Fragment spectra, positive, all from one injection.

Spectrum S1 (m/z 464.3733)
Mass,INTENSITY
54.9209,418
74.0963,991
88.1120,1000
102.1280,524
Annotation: The ion is C28H50NO4+. Retention time: 20.9 min. CE 30.
Annotated peaks: 74.0963 = C4H12N+; 88.1120 = C5H14N+; 102.1280 = C6H16N+

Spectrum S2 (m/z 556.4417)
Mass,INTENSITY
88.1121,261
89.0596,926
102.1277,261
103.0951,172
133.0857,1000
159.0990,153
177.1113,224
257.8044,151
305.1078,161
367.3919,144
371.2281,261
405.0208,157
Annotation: The ion is C28H62NO9+. Class: Organooxygen compounds. Retention time: 20.9 min. CE 30.
Annotated peaks: 89.0596 = C4H9O2+; 133.0857 = C6H13O3+; 177.1113 = C8H17O4+; 367.3919 = C25H51O+

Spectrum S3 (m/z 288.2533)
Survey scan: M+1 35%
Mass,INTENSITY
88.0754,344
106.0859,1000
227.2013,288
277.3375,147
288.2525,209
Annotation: Lauryl diethanolamide, CCCCCCCCCCCC(=O)N(CCO)CCO or a close isomer (C16H33NO3, [M+H]+). Retention time: 20.9 min. CE 30.
Annotated peaks: 88.0754 = C4H10NO+; 106.0859 = C4H12NO2+; 288.2525 = C16H34NO3+ precursor
Possible structures for C16H33NO3 [M+H]+ (probability): Lauryl diethanolamide, CCCCCCCCCCCC(=O)N(CCO)CCO, p=16%; something else, p=84%

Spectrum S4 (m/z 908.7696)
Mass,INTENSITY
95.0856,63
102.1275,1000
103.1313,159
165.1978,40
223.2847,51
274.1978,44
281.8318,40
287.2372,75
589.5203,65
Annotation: The ion is C56H103NNaO6+. Another ion of the same compound would help confirm this. Retention time: 20.9 min. CE 30.
Annotated peaks: 95.0856 = C7H11+; 102.1275 = C6H16N+; 287.2372 = C20H31O+

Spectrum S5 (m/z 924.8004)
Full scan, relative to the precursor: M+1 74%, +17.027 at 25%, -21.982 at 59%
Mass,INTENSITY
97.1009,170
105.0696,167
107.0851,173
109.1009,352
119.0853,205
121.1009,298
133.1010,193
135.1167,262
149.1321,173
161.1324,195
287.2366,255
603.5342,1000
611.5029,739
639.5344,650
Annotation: Level 3: TG 56:6 | C59H102O6 | [M+NH4]+. Retention time: 20.9 min. CE 30.
Annotated peaks: 97.1009 = C7H13+; 105.0696 = C8H9+; 107.0851 = C8H11+; 109.1009 = C8H13+; 119.0853 = C9H11+; 121.1009 = C9H13+; 133.1010 = C10H13+; 135.1167 = C10H15+; 149.1321 = C11H17+; 161.1324 = C12H17+; 287.2366 = C20H31O+; 603.5342 = C39H71O4+; 611.5029 = C40H67O4+; 639.5344 = C42H71O4+

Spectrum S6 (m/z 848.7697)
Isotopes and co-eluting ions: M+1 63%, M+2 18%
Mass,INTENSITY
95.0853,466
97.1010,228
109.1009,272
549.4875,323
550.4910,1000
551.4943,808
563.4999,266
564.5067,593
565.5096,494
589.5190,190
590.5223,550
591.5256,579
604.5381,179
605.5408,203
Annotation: triacylglycerol; TG 50:2; C53H98O6; [M+NH4]+. Retention time: 20.9 min. CE 30.
Annotated peaks: 95.0853 = C7H11+; 97.1010 = C7H13+; 109.1009 = C8H13+; 549.4875 = C35H65O4+; 589.5190 = C38H69O4+

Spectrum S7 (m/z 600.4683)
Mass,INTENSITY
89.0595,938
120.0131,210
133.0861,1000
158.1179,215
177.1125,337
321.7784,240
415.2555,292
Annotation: The ion is C30H66NO10+. Class: Organooxygen compounds. Retention time: 20.9 min. CE 30.
Annotated peaks: 89.0595 = C4H9O2+; 133.0861 = C6H13O3+; 158.1179 = C8H16NO2+; 177.1125 = C8H17O4+

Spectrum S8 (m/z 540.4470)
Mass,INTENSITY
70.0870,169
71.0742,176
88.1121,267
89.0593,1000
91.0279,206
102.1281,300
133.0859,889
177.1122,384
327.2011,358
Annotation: The ion is C28H62NO8+. Class: Organooxygen compounds. Retention time: 20.9 min. CE 30.
Annotated peaks: 327.2011 = C14H31O8+

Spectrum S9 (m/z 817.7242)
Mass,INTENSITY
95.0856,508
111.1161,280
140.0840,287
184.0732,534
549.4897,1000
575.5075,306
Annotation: No confident match or formula. Retention time: 20.9 min. CE 30.

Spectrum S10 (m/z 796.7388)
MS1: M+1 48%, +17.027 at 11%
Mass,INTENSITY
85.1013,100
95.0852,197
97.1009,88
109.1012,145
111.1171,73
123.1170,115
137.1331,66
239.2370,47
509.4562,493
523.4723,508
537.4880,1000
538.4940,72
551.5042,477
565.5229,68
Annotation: [M+NH4]+ of TG 46:0, C49H94O6 (rule-based lipid annotation). Only the total of carbons and double bonds is known. Retention time: 20.9 min. CE 30.
Annotated peaks: 85.1013 = C6H13+; 95.0852 = C7H11+; 97.1009 = C7H13+; 109.1012 = C8H13+; 111.1171 = C8H15+; 123.1170 = C9H15+; 137.1331 = C10H17+; 239.2370 = C16H31O+; 509.4562 = C32H61O4+; 523.4723 = C33H63O4+; 537.4880 = C34H65O4+

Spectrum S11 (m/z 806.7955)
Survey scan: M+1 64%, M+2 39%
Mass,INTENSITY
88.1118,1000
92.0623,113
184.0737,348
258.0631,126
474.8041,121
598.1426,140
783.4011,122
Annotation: No annotation. Retention time: 20.9 min. CE 30.

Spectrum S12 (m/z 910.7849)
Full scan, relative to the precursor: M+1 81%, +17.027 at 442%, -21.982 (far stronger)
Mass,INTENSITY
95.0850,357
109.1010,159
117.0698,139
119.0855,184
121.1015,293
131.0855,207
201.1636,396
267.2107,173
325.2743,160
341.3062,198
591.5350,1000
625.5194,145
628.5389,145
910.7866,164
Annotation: Likely formula C58H100O6 ([M+NH4]+, ion C58H104NO6+). Class: Glycerolipids. Retention time: 21.0 min. CE 30.
Annotated peaks: 95.0850 = C7H11+; 109.1010 = C8H13+; 117.0698 = C9H9+; 119.0855 = C9H11+; 121.1015 = C9H13+; 131.0855 = C10H11+; 201.1636 = C15H21+; 267.2107 = C20H27+; 341.3062 = C24H39N+•; 591.5350 = C38H71O4+; 625.5194 = C41H69O4+; 910.7866 = C58H104NO6+ precursor

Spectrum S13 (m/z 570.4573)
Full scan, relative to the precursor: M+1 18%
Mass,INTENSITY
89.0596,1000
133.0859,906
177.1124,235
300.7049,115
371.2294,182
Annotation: Likely formula C29H60O9 ([M+NH4]+, ion C29H64NO9+). Class: Organooxygen compounds. Retention time: 21.0 min. CE 30.
Annotated peaks: 89.0596 = C4H9O2+; 133.0859 = C6H13O3+; 177.1124 = C8H17O4+
Possible structures for C29H60O9 [M+NH4]+ (probability): CCCCCCCCCCCC(C)OCCOCCOCCOCCOCCOCCOCCOCCO, p=26%; CCCCCCCCCCCCCOCCOCCOCCOCCOCCOCCOCCOCCO, p=14%; CCCCCCCCCCC(CC)OCCOCCOCCOCCOCCOCCOCCOCCO (in silico), p=4%; CCCCCCC(CCCCCC)OCCOCCOCCOCCOCCOCCOCCOCCO (in silico), p=3%; something else, p=53%

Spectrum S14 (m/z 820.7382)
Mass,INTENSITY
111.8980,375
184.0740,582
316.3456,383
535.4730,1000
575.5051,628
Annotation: Lipid: TG 48:2 (C51H94O6, [M+NH4]+). Sum composition; the individual chains are not resolved. Retention time: 21.0 min. CE 30.

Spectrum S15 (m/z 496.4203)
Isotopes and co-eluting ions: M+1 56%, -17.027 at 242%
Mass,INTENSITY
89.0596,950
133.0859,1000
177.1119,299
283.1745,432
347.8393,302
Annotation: Likely formula C26H54O7 ([M+NH4]+, ion C26H58NO7+). Class: Organooxygen compounds. Retention time: 21.0 min. CE 30.
Annotated peaks: 283.1745 = C12H27O7+
Possible structures for C26H54O7 [M+NH4]+ (probability): 3,6,9,12,15,18-Hexaoxadotriacontan-1-ol, CCCCCCCCCCCCCCOCCOCCOCCOCCOCCOCCO, p=30%; CCCCCCCCCCCCC(C)OCCOCCOCCOCCOCCOCCO (in silico), p=7%; something else, p=63%

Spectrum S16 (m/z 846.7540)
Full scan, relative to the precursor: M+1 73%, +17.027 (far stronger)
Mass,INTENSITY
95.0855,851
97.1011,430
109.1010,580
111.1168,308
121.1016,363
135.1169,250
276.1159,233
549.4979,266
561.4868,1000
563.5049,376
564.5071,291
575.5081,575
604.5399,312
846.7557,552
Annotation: Likely formula C53H96O6 ([M+NH4]+, ion C53H100NO6+). Retention time: 21.0 min. CE 30.
Annotated peaks: 95.0855 = C7H11+; 97.1011 = C7H13+; 109.1010 = C8H13+; 111.1168 = C8H15+; 121.1016 = C9H13+; 135.1169 = C10H15+; 561.4868 = C36H65O4+; 604.5399 = C39H72O4+•; 846.7557 = C53H100NO6+ precursor

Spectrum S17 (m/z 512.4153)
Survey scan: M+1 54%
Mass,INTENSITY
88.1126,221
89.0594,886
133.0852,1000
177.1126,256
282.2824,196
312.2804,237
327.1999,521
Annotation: The ion is C26H58NO8+. Class: Organooxygen compounds. Retention time: 21.0 min. CE 30.
Annotated peaks: 89.0594 = C4H9O2+; 133.0852 = C6H13O3+; 177.1126 = C8H17O4+; 327.1999 = C14H31O8+

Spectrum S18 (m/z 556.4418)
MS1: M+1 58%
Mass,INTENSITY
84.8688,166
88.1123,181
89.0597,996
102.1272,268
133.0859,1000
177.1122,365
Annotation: The ion is C28H62NO9+. Retention time: 21.0 min. CE 30.
Annotated peaks: 89.0597 = C4H9O2+; 133.0859 = C6H13O3+; 177.1122 = C8H17O4+

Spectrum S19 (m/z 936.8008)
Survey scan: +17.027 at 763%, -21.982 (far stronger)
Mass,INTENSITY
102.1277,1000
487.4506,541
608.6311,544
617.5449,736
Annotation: The ion is C58H107NNaO6+. Another ion of the same compound would help confirm this. Retention time: 21.0 min. CE 30.
Annotated peaks: 102.1277 = C6H16N+; 487.4506 = C33H59O2+

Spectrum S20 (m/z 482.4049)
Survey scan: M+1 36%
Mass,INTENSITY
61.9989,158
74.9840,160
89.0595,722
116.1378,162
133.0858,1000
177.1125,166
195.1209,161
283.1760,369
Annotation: Likely formula C25H52O7 ([M+NH4]+, ion C25H56NO7+). Retention time: 21.0 min. CE 30.
Possible structures for C25H52O7 [M+NH4]+ (probability): CCCCCCCCCCCCCOCCOCCOCCOCCOCCOCCO, p=28%; CCCCCCCCCCCC(C)OCCOCCOCCOCCOCCOCCO (in silico), p=6%; something else, p=66%

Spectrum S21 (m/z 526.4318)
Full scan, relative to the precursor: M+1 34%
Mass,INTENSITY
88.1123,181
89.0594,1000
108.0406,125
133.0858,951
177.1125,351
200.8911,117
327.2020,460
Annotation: Likely formula C27H56O8 ([M+NH4]+, ion C27H60NO8+). Class: Organooxygen compounds. Retention time: 21.0 min. CE 30.
Possible structures for C27H56O8 [M+NH4]+ (probability): CCCCCCCCCCCCCOCCOCCOCCOCCOCCOCCOCCO, p=19%; CCCCCCCCCCCC(C)OCCOCCOCCOCCOCCOCCOCCO (in silico), p=10%; something else, p=71%

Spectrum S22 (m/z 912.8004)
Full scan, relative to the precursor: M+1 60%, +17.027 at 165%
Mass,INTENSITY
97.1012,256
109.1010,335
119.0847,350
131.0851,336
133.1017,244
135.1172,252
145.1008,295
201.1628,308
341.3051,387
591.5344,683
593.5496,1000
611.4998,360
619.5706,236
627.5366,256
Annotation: triacylglycerol; TG 55:5; C58H102O6; [M+NH4]+. Retention time: 21.1 min. CE 30.
Annotated peaks: 97.1012 = C7H13+; 109.1010 = C8H13+; 119.0847 = C9H11+; 131.0851 = C10H11+; 133.1017 = C10H13+; 135.1172 = C10H15+; 145.1008 = C11H13+; 201.1628 = C15H21+; 341.3051 = C21H41O3+; 591.5344 = C38H71O4+; 593.5496 = C38H73O4+

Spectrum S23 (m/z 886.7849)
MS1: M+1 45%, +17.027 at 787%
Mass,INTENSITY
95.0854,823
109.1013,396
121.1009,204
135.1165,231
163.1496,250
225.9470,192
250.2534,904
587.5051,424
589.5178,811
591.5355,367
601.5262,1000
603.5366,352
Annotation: The ion is C56H104NO6+. Class: Glycerolipids. Retention time: 21.1 min. CE 30.
Annotated peaks: 95.0854 = C7H11+; 109.1013 = C8H13+; 121.1009 = C9H13+; 135.1165 = C10H15+; 250.2534 = C17H32N+; 589.5178 = C38H69O4+

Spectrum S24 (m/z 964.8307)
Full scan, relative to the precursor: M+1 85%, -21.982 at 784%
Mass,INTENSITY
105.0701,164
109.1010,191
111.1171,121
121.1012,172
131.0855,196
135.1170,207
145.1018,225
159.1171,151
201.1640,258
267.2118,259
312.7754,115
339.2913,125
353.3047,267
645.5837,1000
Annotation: The ion is C62H110NO6+. Class: Glycerolipids. Retention time: 21.1 min. CE 30.
Annotated peaks: 105.0701 = C8H9+; 109.1010 = C8H13+; 111.1171 = C8H15+; 121.1012 = C9H13+; 131.0855 = C10H11+; 135.1170 = C10H15+; 145.1018 = C11H13+; 159.1171 = C12H15+; 201.1640 = C15H21+; 339.2913 = C24H37N+•; 353.3047 = C22H41O3+; 645.5837 = C45H75NO+•

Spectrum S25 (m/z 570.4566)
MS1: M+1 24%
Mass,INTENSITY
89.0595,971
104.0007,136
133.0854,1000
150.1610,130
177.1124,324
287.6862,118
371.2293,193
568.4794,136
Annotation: Likely formula C29H60O9 ([M+NH4]+, ion C29H64NO9+). Class: Organooxygen compounds. Retention time: 21.1 min. CE 30.
Annotated peaks: 89.0595 = C4H9O2+; 133.0854 = C6H13O3+; 177.1124 = C8H17O4+
Possible structures for C29H60O9 [M+NH4]+ (probability): CCCCCCCCCCCC(C)OCCOCCOCCOCCOCCOCCOCCOCCO, p=26%; CCCCCCCCCCCCCOCCOCCOCCOCCOCCOCCOCCOCCO, p=14%; CCCCCCCCCCC(CC)OCCOCCOCCOCCOCCOCCOCCOCCO (in silico), p=4%; CCCCCCC(CCCCCC)OCCOCCOCCOCCOCCOCCOCCOCCO (in silico), p=3%; something else, p=53%

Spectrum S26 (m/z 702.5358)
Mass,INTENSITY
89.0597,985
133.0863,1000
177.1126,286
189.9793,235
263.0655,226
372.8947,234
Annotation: No confident match or formula. Retention time: 21.1 min. CE 30.

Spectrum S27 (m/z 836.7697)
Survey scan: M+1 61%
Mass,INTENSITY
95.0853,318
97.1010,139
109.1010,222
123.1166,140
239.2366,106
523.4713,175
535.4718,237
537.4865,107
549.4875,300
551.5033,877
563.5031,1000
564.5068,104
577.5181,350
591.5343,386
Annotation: Lipid: TG 49:1 (C52H98O6, [M+NH4]+). Retention time: 21.1 min. CE 30.
Annotated peaks: 95.0853 = C7H11+; 97.1010 = C7H13+; 109.1010 = C8H13+; 123.1166 = C9H15+; 239.2366 = C16H31O+; 523.4713 = C33H63O4+; 535.4718 = C34H63O4+; 537.4865 = C34H65O4+; 549.4875 = C35H65O4+; 551.5033 = C35H67O4+; 563.5031 = C36H67O4+; 577.5181 = C37H69O4+; 591.5343 = C38H71O4+

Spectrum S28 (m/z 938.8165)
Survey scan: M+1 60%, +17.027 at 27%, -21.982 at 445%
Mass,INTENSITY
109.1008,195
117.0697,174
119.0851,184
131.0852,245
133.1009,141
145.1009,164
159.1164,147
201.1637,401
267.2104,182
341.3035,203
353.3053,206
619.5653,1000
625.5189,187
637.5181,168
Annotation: Likely formula C60H104O6 ([M+NH4]+, ion C60H108NO6+). Class: Glycerolipids. Retention time: 21.1 min. CE 30.
Annotated peaks: 109.1008 = C8H13+; 117.0697 = C9H9+; 119.0851 = C9H11+; 131.0852 = C10H11+; 133.1009 = C10H13+; 145.1009 = C11H13+; 159.1164 = C12H15+; 201.1637 = C15H21+; 267.2104 = C20H27+; 341.3035 = C21H41O3+; 353.3053 = C22H41O3+; 619.5653 = C40H75O4+; 625.5189 = C41H69O4+; 637.5181 = C42H69O4+

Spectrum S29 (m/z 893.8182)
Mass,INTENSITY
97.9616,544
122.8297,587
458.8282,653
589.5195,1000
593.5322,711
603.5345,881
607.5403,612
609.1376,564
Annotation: Unassigned. Retention time: 21.1 min. CE 30.

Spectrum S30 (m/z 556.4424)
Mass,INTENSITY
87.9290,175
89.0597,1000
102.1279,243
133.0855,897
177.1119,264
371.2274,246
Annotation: The ion is C28H62NO9+. Class: Organooxygen compounds. Retention time: 21.1 min. CE 30.
Annotated peaks: 89.0597 = C4H9O2+; 133.0855 = C6H13O3+; 177.1119 = C8H17O4+; 371.2274 = C16H35O9+

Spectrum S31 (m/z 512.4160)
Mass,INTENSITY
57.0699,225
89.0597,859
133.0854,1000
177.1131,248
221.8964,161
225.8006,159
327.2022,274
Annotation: Likely formula C26H54O8 ([M+NH4]+, ion C26H58NO8+). Retention time: 21.1 min. CE 30.
Annotated peaks: 57.0699 = C4H9+; 89.0597 = C4H9O2+; 133.0854 = C6H13O3+
Possible structures for C26H54O8 [M+NH4]+ (probability): Dodecylheptaglycol, CCCCCCCCCCCCOCCOCCOCCOCCOCCOCCOCCO, p=30%; CCCCCCCCCCC(C)OCCOCCOCCOCCOCCOCCOCCO (in silico), p=5%; something else, p=65%

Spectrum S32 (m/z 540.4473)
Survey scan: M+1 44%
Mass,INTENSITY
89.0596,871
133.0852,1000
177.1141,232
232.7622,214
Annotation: The ion is C28H62NO8+. Class: Organooxygen compounds. Retention time: 21.1 min. CE 30.

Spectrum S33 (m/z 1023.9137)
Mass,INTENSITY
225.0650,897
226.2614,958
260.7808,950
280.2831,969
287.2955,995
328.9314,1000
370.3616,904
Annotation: Not annotated. Retention time: 21.1 min. CE 30.

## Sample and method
Sample origin: Caenorhabditis elegans
MS platform: Thermo Orbitrap ID-X Tribrid
Medium: NGM plates with OP50, 51 mM NaCl
Genotype: wild type
Material: whole worms (day 1 adults)
Time: day 1 adult
Method: positive mode lipidomics, C18
Sample: sample source: C.Elegans tissue
Project: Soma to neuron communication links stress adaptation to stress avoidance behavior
